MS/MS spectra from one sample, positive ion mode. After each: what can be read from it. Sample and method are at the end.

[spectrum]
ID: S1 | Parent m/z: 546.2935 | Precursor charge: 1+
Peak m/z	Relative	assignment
116.0695	12.3	C5H10NO2+
117.0706	5.2
119.0538	3.7
136.0744	20.8	C8H10NO+
143.1174	20.1	C7H15N2O+
171.1108	8.3
233.1277	48.2	C13H17N2O2+
234.1315	15.8
244.1355	4.7	C15H18NO2+
261.1234	31.0	C14H17N2O3+
262.1267	13.3
268.1656	14.4	C13H22N3O3+
269.1645	4.5	C17H21N2O+
279.1312	14.6
291.3443	3.9
345.1481	5.2
376.1850	100.0
377.1884	25.9
378.1929	4.3
379.1995	4.3
393.2124	3.5
403.2320	4.4	C21H31N4O4+ loss of C6H9NO3
431.2274	9.1	C22H31N4O5+ loss of C5H9NO2
432.2276	3.4
433.2330	5.3	C23H33N2O6+ loss of C4H7N3O
442.1838	3.5
485.2430	3.6
546.2885	26.5	precursor
-> Likely formula C27H39N5O7 ([M+H]+, ion C27H40N5O7+). (p = 0.97). RT 206 s.
Ranked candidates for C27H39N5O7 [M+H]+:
  CC(N)C(=O)NC(C(=O)N1CCCC1C(=O)NC(Cc1ccc(O)cc1)C(=O)N1CCCC1C(=O)O)C(C)C (0.09)
  CCC(C)C(NC(=O)CN)C(=O)N1CCCC1C(=O)NC(Cc1ccc(O)cc1)C(=O)N1CCCC1C(=O)O (in silico) (0.03)
  not listed (0.88)

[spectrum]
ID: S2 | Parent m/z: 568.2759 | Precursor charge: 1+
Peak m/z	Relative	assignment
120.0613	17.4
129.0692	16.3	C10H9+
138.0539	15.4
154.0820	13.6
179.0753	14.7	C4H11N4O4+
189.0895	15.6
220.0989	15.2
226.1125	13.6	C5H16N5O5+
275.0391	15.8
301.1442	14.0
301.2029	14.5
308.1551	14.9
309.1385	14.5
343.1433	17.7
422.1933	16.1
426.2226	14.5
443.2265	14.9
449.2215	22.4
485.2184	24.0
501.2072	17.0
516.7419	14.9
534.5823	14.5
540.2753	16.7	C26H39N5NaO6+ loss of CO
542.2388	16.3
544.2102	14.3
559.2437	15.8
563.4875	16.5
568.2722	100.0	precursor
-> Likely formula C27H39N5O7 ([M+Na]+, ion C27H39N5NaO7+). Likely class: Polypeptides. Another ion of the same compound would help confirm this. (p = 0.92). RT 208 s.

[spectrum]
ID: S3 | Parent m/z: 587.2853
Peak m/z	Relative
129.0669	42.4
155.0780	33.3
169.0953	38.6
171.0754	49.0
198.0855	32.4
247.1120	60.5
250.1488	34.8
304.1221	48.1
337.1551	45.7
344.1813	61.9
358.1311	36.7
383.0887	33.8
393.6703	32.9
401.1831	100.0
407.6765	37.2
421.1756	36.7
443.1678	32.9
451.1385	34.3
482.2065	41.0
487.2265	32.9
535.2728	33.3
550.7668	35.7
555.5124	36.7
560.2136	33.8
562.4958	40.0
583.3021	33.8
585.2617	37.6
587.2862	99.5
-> No annotation. RT 196 s.

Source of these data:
Organism: Streptococcus vestibularis
Acquired on: maXis
Sample: material: biofilm extract
Data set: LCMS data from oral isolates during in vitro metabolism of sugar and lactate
Tags: oral bacteria
